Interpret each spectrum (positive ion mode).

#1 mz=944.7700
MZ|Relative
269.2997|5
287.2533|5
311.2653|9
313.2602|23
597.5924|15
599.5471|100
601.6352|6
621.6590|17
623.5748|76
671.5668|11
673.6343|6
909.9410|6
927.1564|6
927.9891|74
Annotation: Ion formula C61H102NO6+; adduct and structure open. Likely class: Glycerolipids. It comes off at 1622 s.
Fragment ions: m/z 623.5748 C43H75O2+; m/z 671.5668 C46H73NO2+•; m/z 673.6343 C41H85O6+

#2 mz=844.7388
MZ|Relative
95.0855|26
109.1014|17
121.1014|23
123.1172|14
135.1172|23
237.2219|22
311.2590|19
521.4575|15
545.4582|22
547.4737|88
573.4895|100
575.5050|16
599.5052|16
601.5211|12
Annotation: Level 3: TG 50:4 | C53H94O6 | [M+NH4]+. It comes off at 1623 s.
Fragment ions: m/z 95.0855 C7H11+; m/z 109.1014 C8H13+; m/z 121.1014 C9H13+; m/z 123.1172 C9H15+; m/z 135.1172 C10H15+; m/z 237.2219 C16H29O+; m/z 311.2590 C19H35O3+; m/z 521.4575 C33H61O4+; m/z 545.4582 C35H61O4+; m/z 547.4737 C35H63O4+; m/z 573.4895 C37H65O4+; m/z 575.5050 C37H67O4+; m/z 599.5052 C39H67O4+; m/z 601.5211 C39H69O4+

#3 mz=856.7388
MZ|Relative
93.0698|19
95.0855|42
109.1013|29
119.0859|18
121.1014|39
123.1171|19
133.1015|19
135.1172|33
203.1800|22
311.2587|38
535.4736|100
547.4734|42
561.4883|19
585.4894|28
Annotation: Lipid: TG 51:5 (C54H94O6, [M+NH4]+). It comes off at 1624 s.
Fragment ions: m/z 93.0698 C7H9+; m/z 95.0855 C7H11+; m/z 109.1013 C8H13+; m/z 119.0859 C9H11+; m/z 121.1014 C9H13+; m/z 123.1171 C9H15+; m/z 133.1015 C10H13+; m/z 135.1172 C10H15+; m/z 203.1800 C15H23+; m/z 311.2587 C19H35O3+; m/z 535.4736 C34H63O4+; m/z 547.4734 C35H63O4+; m/z 561.4883 C36H65O4+; m/z 585.4894 C38H65O4+

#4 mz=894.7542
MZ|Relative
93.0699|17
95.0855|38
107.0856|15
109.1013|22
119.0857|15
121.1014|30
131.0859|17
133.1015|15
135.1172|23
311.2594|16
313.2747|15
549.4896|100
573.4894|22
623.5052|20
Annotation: [M+NH4]+ of TG 54:7, C57H96O6 (rule-based lipid annotation). It comes off at 1625 s.
Fragment ions: m/z 93.0699 C7H9+; m/z 95.0855 C7H11+; m/z 107.0856 C8H11+; m/z 109.1013 C8H13+; m/z 119.0857 C9H11+; m/z 121.1014 C9H13+; m/z 131.0859 C10H11+; m/z 133.1015 C10H13+; m/z 135.1172 C10H15+; m/z 311.2594 C19H35O3+; m/z 313.2747 C19H37O3+; m/z 549.4896 C35H65O4+; m/z 573.4894 C37H65O4+; m/z 623.5052 C41H67O4+

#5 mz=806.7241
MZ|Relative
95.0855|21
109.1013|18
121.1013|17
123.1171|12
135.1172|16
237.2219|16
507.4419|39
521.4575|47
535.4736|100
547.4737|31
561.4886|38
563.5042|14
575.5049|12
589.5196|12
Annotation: Level 3: TG 47:2 | C50H92O6 | [M+NH4]+. It comes off at 1628 s.
Fragment ions: m/z 95.0855 C7H11+; m/z 109.1013 C8H13+; m/z 121.1013 C9H13+; m/z 123.1171 C9H15+; m/z 135.1172 C10H15+; m/z 237.2219 C16H29O+; m/z 507.4419 C32H59O4+; m/z 521.4575 C33H61O4+; m/z 535.4736 C34H63O4+; m/z 547.4737 C35H63O4+; m/z 561.4886 C36H65O4+; m/z 563.5042 C36H67O4+; m/z 575.5049 C37H67O4+; m/z 589.5196 C38H69O4+

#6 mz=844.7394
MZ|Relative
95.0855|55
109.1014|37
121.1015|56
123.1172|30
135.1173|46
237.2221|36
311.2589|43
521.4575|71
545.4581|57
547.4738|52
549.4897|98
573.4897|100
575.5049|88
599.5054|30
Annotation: [M+NH4]+ of TG 50:4, C53H94O6 (rule-based lipid annotation). It comes off at 1632 s.
Fragment ions: m/z 95.0855 C7H11+; m/z 109.1014 C8H13+; m/z 121.1015 C9H13+; m/z 123.1172 C9H15+; m/z 135.1173 C10H15+; m/z 237.2221 C16H29O+; m/z 311.2589 C19H35O3+; m/z 521.4575 C33H61O4+; m/z 545.4581 C35H61O4+; m/z 547.4738 C35H63O4+; m/z 549.4897 C35H65O4+; m/z 573.4897 C37H65O4+; m/z 575.5049 C37H67O4+; m/z 599.5054 C39H67O4+

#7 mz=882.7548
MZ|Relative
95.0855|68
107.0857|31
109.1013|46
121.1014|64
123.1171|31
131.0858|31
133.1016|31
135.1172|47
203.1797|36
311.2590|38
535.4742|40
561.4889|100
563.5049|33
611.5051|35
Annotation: triacylglycerol; TG 53:6; C56H96O6; [M+NH4]+. It comes off at 1633 s.
Fragment ions: m/z 95.0855 C7H11+; m/z 107.0857 C8H11+; m/z 109.1013 C8H13+; m/z 121.1014 C9H13+; m/z 123.1171 C9H15+; m/z 131.0858 C10H11+; m/z 133.1016 C10H13+; m/z 135.1172 C10H15+; m/z 203.1797 C15H23+; m/z 311.2590 C19H35O3+; m/z 535.4742 C34H63O4+; m/z 561.4889 C36H65O4+; m/z 563.5049 C36H67O4+; m/z 611.5051 C40H67O4+

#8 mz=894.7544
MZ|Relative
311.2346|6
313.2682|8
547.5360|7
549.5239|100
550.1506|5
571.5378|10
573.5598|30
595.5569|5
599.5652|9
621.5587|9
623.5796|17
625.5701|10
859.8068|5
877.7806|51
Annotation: Likely formula C57H96O6 ([M+NH4]+, ion C57H100NO6+). Likely class: Glycerolipids. It comes off at 1635 s.
Fragment ions: m/z 549.5239 C36H69O3+; m/z 573.5598 C39H73O2+; m/z 623.5796 C43H75O2+

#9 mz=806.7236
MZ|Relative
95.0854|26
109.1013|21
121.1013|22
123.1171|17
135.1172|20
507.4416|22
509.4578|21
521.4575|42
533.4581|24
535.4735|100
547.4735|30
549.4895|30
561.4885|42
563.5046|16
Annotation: triacylglycerol; TG 47:2; C50H92O6; [M+NH4]+. It comes off at 1636 s.
Fragment ions: m/z 95.0854 C7H11+; m/z 109.1013 C8H13+; m/z 121.1013 C9H13+; m/z 123.1171 C9H15+; m/z 135.1172 C10H15+; m/z 507.4416 C32H59O4+; m/z 509.4578 C32H61O4+; m/z 521.4575 C33H61O4+; m/z 533.4581 C34H61O4+; m/z 535.4735 C34H63O4+; m/z 547.4735 C35H63O4+; m/z 549.4895 C35H65O4+; m/z 561.4885 C36H65O4+; m/z 563.5046 C36H67O4+

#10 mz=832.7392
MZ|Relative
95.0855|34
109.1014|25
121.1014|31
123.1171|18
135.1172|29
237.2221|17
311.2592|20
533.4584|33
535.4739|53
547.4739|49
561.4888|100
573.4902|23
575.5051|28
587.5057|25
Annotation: [M+NH4]+ of TG 49:3, C52H94O6 (rule-based lipid annotation). Sum composition; the individual chains are not resolved. It comes off at 1639 s.
Fragment ions: m/z 95.0855 C7H11+; m/z 109.1014 C8H13+; m/z 121.1014 C9H13+; m/z 123.1171 C9H15+; m/z 135.1172 C10H15+; m/z 237.2221 C16H29O+; m/z 311.2592 C19H35O3+; m/z 533.4584 C34H61O4+; m/z 535.4739 C34H63O4+; m/z 547.4739 C35H63O4+; m/z 561.4888 C36H65O4+; m/z 573.4902 C37H65O4+; m/z 575.5051 C37H67O4+; m/z 587.5057 C38H67O4+

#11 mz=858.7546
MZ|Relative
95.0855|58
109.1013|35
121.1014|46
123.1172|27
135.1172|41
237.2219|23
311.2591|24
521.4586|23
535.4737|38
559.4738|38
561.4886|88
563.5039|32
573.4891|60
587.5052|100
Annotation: [M+NH4]+ of TG 51:4, C54H96O6 (rule-based lipid annotation). It comes off at 1641 s.
Fragment ions: m/z 95.0855 C7H11+; m/z 109.1013 C8H13+; m/z 121.1014 C9H13+; m/z 123.1172 C9H15+; m/z 135.1172 C10H15+; m/z 237.2219 C16H29O+; m/z 311.2591 C19H35O3+; m/z 521.4586 C33H61O4+; m/z 535.4737 C34H63O4+; m/z 559.4738 C36H63O4+; m/z 561.4886 C36H65O4+; m/z 563.5039 C36H67O4+; m/z 573.4891 C37H65O4+; m/z 587.5052 C38H67O4+

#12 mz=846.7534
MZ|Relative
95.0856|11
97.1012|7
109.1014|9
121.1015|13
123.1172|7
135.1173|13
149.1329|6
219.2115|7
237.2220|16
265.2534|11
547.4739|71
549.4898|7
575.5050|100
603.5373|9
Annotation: [M+NH4]+ of TG 50:3, C53H96O6 (rule-based lipid annotation). It comes off at 1644 s.
Fragment ions: m/z 95.0856 C7H11+; m/z 97.1012 C7H13+; m/z 109.1014 C8H13+; m/z 121.1015 C9H13+; m/z 123.1172 C9H15+; m/z 135.1173 C10H15+; m/z 149.1329 C11H17+; m/z 219.2115 C16H27+; m/z 237.2220 C16H29O+; m/z 265.2534 C18H33O+; m/z 547.4739 C35H63O4+; m/z 549.4898 C35H65O4+; m/z 575.5050 C37H67O4+; m/z 603.5373 C39H71O4+

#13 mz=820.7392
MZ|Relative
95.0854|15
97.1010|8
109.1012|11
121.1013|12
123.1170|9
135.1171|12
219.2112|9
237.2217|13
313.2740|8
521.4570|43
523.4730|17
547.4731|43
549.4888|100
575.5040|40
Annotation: Level 3: TG 48:2 | C51H94O6 | [M+NH4]+. It comes off at 1650 s.
Fragment ions: m/z 95.0854 C7H11+; m/z 97.1010 C7H13+; m/z 109.1012 C8H13+; m/z 121.1013 C9H13+; m/z 123.1170 C9H15+; m/z 135.1171 C10H15+; m/z 219.2112 C16H27+; m/z 237.2217 C16H29O+; m/z 313.2740 C19H37O3+; m/z 521.4570 C33H61O4+; m/z 523.4730 C33H63O4+; m/z 547.4731 C35H63O4+; m/z 549.4888 C35H65O4+; m/z 575.5040 C37H67O4+

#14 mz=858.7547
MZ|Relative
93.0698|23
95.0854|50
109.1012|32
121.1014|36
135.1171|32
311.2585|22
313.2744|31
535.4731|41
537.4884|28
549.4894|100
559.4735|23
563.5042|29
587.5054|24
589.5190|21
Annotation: Lipid: TG 51:4 (C54H96O6, [M+NH4]+). It comes off at 1651 s.
Fragment ions: m/z 93.0698 C7H9+; m/z 95.0854 C7H11+; m/z 109.1012 C8H13+; m/z 121.1014 C9H13+; m/z 135.1171 C10H15+; m/z 311.2585 C19H35O3+; m/z 313.2744 C19H37O3+; m/z 535.4731 C34H63O4+; m/z 537.4884 C34H65O4+; m/z 549.4894 C35H65O4+; m/z 559.4735 C36H63O4+; m/z 563.5042 C36H67O4+; m/z 587.5054 C38H67O4+; m/z 589.5190 C38H69O4+

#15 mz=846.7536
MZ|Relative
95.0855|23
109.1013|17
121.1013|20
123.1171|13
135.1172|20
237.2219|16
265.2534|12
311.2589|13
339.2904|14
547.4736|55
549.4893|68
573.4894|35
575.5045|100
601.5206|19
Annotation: triacylglycerol; TG 50:3; C53H96O6; [M+NH4]+. It comes off at 1654 s.
Fragment ions: m/z 95.0855 C7H11+; m/z 109.1013 C8H13+; m/z 121.1013 C9H13+; m/z 123.1171 C9H15+; m/z 135.1172 C10H15+; m/z 237.2219 C16H29O+; m/z 265.2534 C18H33O+; m/z 311.2589 C19H35O3+; m/z 339.2904 C21H39O3+; m/z 547.4736 C35H63O4+; m/z 549.4893 C35H65O4+; m/z 573.4894 C37H65O4+; m/z 575.5045 C37H67O4+; m/z 601.5206 C39H69O4+

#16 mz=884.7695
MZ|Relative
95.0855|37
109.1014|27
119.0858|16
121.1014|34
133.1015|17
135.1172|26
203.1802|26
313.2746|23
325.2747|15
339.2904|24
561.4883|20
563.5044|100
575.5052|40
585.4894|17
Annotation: triacylglycerol; TG 53:5; C56H98O6; [M+NH4]+. It comes off at 1656 s.
Fragment ions: m/z 95.0855 C7H11+; m/z 109.1014 C8H13+; m/z 119.0858 C9H11+; m/z 121.1014 C9H13+; m/z 133.1015 C10H13+; m/z 135.1172 C10H15+; m/z 203.1802 C15H23+; m/z 313.2746 C19H37O3+; m/z 325.2747 C20H37O3+; m/z 339.2904 C21H39O3+; m/z 561.4883 C36H65O4+; m/z 563.5044 C36H67O4+; m/z 575.5052 C37H67O4+; m/z 585.4894 C38H65O4+

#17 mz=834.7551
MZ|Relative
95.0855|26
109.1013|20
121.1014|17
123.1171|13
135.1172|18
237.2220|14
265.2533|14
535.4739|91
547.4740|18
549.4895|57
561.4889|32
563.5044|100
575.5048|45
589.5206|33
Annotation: [M+NH4]+ of TG 49:2, C52H96O6 (rule-based lipid annotation). It comes off at 1657 s.
Fragment ions: m/z 95.0855 C7H11+; m/z 109.1013 C8H13+; m/z 121.1014 C9H13+; m/z 123.1171 C9H15+; m/z 135.1172 C10H15+; m/z 237.2220 C16H29O+; m/z 265.2533 C18H33O+; m/z 535.4739 C34H63O4+; m/z 547.4740 C35H63O4+; m/z 549.4895 C35H65O4+; m/z 561.4889 C36H65O4+; m/z 563.5044 C36H67O4+; m/z 575.5048 C37H67O4+; m/z 589.5206 C38H69O4+

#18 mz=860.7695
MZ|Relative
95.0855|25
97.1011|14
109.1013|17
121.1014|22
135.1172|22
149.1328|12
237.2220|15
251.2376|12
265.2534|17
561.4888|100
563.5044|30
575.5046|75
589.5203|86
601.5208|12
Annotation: triacylglycerol; TG 51:3; C54H98O6; [M+NH4]+. It comes off at 1659 s.
Fragment ions: m/z 95.0855 C7H11+; m/z 97.1011 C7H13+; m/z 109.1013 C8H13+; m/z 121.1014 C9H13+; m/z 135.1172 C10H15+; m/z 149.1328 C11H17+; m/z 237.2220 C16H29O+; m/z 251.2376 C17H31O+; m/z 265.2534 C18H33O+; m/z 561.4888 C36H65O4+; m/z 563.5044 C36H67O4+; m/z 575.5046 C37H67O4+; m/z 589.5203 C38H69O4+; m/z 601.5208 C39H69O4+

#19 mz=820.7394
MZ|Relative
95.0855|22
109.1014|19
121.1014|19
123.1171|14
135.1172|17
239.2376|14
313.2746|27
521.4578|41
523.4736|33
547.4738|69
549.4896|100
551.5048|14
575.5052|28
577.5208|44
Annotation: [M+NH4]+ of TG 48:2, C51H94O6 (rule-based lipid annotation). It comes off at 1660 s.
Fragment ions: m/z 95.0855 C7H11+; m/z 109.1014 C8H13+; m/z 121.1014 C9H13+; m/z 123.1171 C9H15+; m/z 135.1172 C10H15+; m/z 239.2376 C16H31O+; m/z 313.2746 C19H37O3+; m/z 521.4578 C33H61O4+; m/z 523.4736 C33H63O4+; m/z 547.4738 C35H63O4+; m/z 549.4896 C35H65O4+; m/z 551.5048 C35H67O4+; m/z 575.5052 C37H67O4+; m/z 577.5208 C37H69O4+

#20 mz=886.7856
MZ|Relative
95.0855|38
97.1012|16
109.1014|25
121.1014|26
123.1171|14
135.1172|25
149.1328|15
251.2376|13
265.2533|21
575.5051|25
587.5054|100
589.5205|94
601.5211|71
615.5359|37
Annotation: [M+NH4]+ of TG 53:4, C56H100O6 (rule-based lipid annotation). Sum composition; the individual chains are not resolved. It comes off at 1664 s.
Fragment ions: m/z 95.0855 C7H11+; m/z 97.1012 C7H13+; m/z 109.1014 C8H13+; m/z 121.1014 C9H13+; m/z 123.1171 C9H15+; m/z 135.1172 C10H15+; m/z 149.1328 C11H17+; m/z 251.2376 C17H31O+; m/z 265.2533 C18H33O+; m/z 575.5051 C37H67O4+; m/z 587.5054 C38H67O4+; m/z 589.5205 C38H69O4+; m/z 601.5211 C39H69O4+; m/z 615.5359 C40H71O4+

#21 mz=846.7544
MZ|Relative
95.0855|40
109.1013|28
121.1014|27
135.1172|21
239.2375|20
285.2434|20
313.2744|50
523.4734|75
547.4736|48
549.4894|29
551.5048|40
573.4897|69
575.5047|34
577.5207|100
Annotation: [M+NH4]+ of TG 50:3, C53H96O6 (rule-based lipid annotation). It comes off at 1665 s.
Fragment ions: m/z 95.0855 C7H11+; m/z 109.1013 C8H13+; m/z 121.1014 C9H13+; m/z 135.1172 C10H15+; m/z 239.2375 C16H31O+; m/z 285.2434 C17H33O3+; m/z 313.2744 C19H37O3+; m/z 523.4734 C33H63O4+; m/z 547.4736 C35H63O4+; m/z 549.4894 C35H65O4+; m/z 551.5048 C35H67O4+; m/z 573.4897 C37H65O4+; m/z 575.5047 C37H67O4+; m/z 577.5207 C37H69O4+

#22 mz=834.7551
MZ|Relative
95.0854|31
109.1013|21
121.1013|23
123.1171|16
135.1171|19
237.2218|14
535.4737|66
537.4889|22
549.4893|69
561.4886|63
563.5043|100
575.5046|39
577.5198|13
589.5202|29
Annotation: Level 3: TG 49:2 | C52H96O6 | [M+NH4]+. Only the total of carbons and double bonds is known. It comes off at 1666 s.
Fragment ions: m/z 95.0854 C7H11+; m/z 109.1013 C8H13+; m/z 121.1013 C9H13+; m/z 123.1171 C9H15+; m/z 135.1171 C10H15+; m/z 237.2218 C16H29O+; m/z 535.4737 C34H63O4+; m/z 537.4889 C34H65O4+; m/z 549.4893 C35H65O4+; m/z 561.4886 C36H65O4+; m/z 563.5043 C36H67O4+; m/z 575.5046 C37H67O4+; m/z 577.5198 C37H69O4+; m/z 589.5202 C38H69O4+

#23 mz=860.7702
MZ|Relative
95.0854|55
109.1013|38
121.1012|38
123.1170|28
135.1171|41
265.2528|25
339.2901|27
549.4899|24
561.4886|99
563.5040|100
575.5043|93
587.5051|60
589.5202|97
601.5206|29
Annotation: Lipid: TG 51:3 (C54H98O6, [M+NH4]+). It comes off at 1669 s.
Fragment ions: m/z 95.0854 C7H11+; m/z 109.1013 C8H13+; m/z 121.1012 C9H13+; m/z 123.1170 C9H15+; m/z 135.1171 C10H15+; m/z 265.2528 C18H33O+; m/z 339.2901 C21H39O3+; m/z 549.4899 C35H65O4+; m/z 561.4886 C36H65O4+; m/z 563.5040 C36H67O4+; m/z 575.5043 C37H67O4+; m/z 587.5051 C38H67O4+; m/z 589.5202 C38H69O4+; m/z 601.5206 C39H69O4+

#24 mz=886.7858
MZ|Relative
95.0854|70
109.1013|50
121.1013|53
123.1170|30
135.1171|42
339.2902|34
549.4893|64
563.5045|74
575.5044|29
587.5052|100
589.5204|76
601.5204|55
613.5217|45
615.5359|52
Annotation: [M+NH4]+ of TG 53:4, C56H100O6 (rule-based lipid annotation). It comes off at 1673 s.
Fragment ions: m/z 95.0854 C7H11+; m/z 109.1013 C8H13+; m/z 121.1013 C9H13+; m/z 123.1170 C9H15+; m/z 135.1171 C10H15+; m/z 339.2902 C21H39O3+; m/z 549.4893 C35H65O4+; m/z 563.5045 C36H67O4+; m/z 575.5044 C37H67O4+; m/z 587.5052 C38H67O4+; m/z 589.5204 C38H69O4+; m/z 601.5204 C39H69O4+; m/z 613.5217 C40H69O4+; m/z 615.5359 C40H71O4+

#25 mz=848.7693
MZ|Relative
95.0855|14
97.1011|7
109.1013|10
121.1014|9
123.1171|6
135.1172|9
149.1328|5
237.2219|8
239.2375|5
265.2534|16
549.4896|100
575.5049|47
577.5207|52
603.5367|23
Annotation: [M+NH4]+ of TG 50:2, C53H98O6 (rule-based lipid annotation). Sum composition; the individual chains are not resolved. It comes off at 1675 s.
Fragment ions: m/z 95.0855 C7H11+; m/z 97.1011 C7H13+; m/z 109.1013 C8H13+; m/z 121.1014 C9H13+; m/z 123.1171 C9H15+; m/z 135.1172 C10H15+; m/z 149.1328 C11H17+; m/z 237.2219 C16H29O+; m/z 239.2375 C16H31O+; m/z 265.2534 C18H33O+; m/z 549.4896 C35H65O4+; m/z 575.5049 C37H67O4+; m/z 577.5207 C37H69O4+; m/z 603.5367 C39H71O4+

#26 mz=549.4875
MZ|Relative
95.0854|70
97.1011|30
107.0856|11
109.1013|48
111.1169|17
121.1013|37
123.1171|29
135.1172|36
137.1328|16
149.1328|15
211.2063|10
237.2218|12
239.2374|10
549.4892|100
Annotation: Ion formula C35H65O4+; adduct and structure open. Likely class: Glycerolipids. It comes off at 1677 s.
Fragment ions: m/z 95.0854 C7H11+; m/z 97.1011 C7H13+; m/z 107.0856 C8H11+; m/z 109.1013 C8H13+; m/z 111.1169 C8H15+; m/z 121.1013 C9H13+; m/z 123.1171 C9H15+; m/z 135.1172 C10H15+; m/z 137.1328 C10H17+; m/z 149.1328 C11H17+; m/z 211.2063 C14H27O+; m/z 237.2218 C16H29O+; m/z 239.2374 C16H31O+; m/z 549.4892 precursor

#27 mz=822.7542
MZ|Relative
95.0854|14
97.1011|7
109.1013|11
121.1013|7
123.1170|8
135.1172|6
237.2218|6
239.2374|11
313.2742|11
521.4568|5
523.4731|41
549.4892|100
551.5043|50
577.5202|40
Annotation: Lipid: TG 48:1 (C51H96O6, [M+NH4]+). It comes off at 1681 s.
Fragment ions: m/z 95.0854 C7H11+; m/z 97.1011 C7H13+; m/z 109.1013 C8H13+; m/z 121.1013 C9H13+; m/z 123.1170 C9H15+; m/z 135.1172 C10H15+; m/z 237.2218 C16H29O+; m/z 239.2374 C16H31O+; m/z 313.2742 C19H37O3+; m/z 521.4568 C33H61O4+; m/z 523.4731 C33H63O4+; m/z 549.4892 C35H65O4+; m/z 551.5043 C35H67O4+; m/z 577.5202 C37H69O4+

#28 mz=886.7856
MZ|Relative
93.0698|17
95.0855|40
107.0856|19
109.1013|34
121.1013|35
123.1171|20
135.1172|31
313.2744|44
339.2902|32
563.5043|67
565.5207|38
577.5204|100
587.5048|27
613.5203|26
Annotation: triacylglycerol; TG 53:4; C56H100O6; [M+NH4]+. Only the total of carbons and double bonds is known. It comes off at 1683 s.
Fragment ions: m/z 93.0698 C7H9+; m/z 95.0855 C7H11+; m/z 107.0856 C8H11+; m/z 109.1013 C8H13+; m/z 121.1013 C9H13+; m/z 123.1171 C9H15+; m/z 135.1172 C10H15+; m/z 313.2744 C19H37O3+; m/z 339.2902 C21H39O3+; m/z 563.5043 C36H67O4+; m/z 565.5207 C36H69O4+; m/z 577.5204 C37H69O4+; m/z 587.5048 C38H67O4+; m/z 613.5203 C40H69O4+

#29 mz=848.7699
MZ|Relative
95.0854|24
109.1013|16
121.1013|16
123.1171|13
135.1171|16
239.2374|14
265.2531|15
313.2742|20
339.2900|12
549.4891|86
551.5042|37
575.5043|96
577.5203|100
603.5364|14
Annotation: triacylglycerol; TG 50:2; C53H98O6; [M+NH4]+. It comes off at 1685 s.
Fragment ions: m/z 95.0854 C7H11+; m/z 109.1013 C8H13+; m/z 121.1013 C9H13+; m/z 123.1171 C9H15+; m/z 135.1171 C10H15+; m/z 239.2374 C16H31O+; m/z 265.2531 C18H33O+; m/z 313.2742 C19H37O3+; m/z 339.2900 C21H39O3+; m/z 549.4891 C35H65O4+; m/z 551.5042 C35H67O4+; m/z 575.5043 C37H67O4+; m/z 577.5203 C37H69O4+; m/z 603.5364 C39H71O4+

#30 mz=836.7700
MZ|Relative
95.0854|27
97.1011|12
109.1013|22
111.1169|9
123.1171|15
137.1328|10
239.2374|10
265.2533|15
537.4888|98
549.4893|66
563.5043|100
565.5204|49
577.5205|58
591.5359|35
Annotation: [M+NH4]+ of TG 49:1, C52H98O6 (rule-based lipid annotation). It comes off at 1686 s.
Fragment ions: m/z 95.0854 C7H11+; m/z 97.1011 C7H13+; m/z 109.1013 C8H13+; m/z 111.1169 C8H15+; m/z 123.1171 C9H15+; m/z 137.1328 C10H17+; m/z 239.2374 C16H31O+; m/z 265.2533 C18H33O+; m/z 537.4888 C34H65O4+; m/z 549.4893 C35H65O4+; m/z 563.5043 C36H67O4+; m/z 565.5204 C36H69O4+; m/z 577.5205 C37H69O4+; m/z 591.5359 C38H71O4+

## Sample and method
Sample origin: Homo sapiens
Instrument: LTQ Orbitrap Velos
Sample metadata: strain: Huh7 cell line; method: positive ion mode lipidomics, LC-MS/MS; dose: 5 uM; time: 72 h; material: cultured cells (lipid extract)
Project: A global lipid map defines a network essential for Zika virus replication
Tags: lipidomics, Zika virus
MassIVE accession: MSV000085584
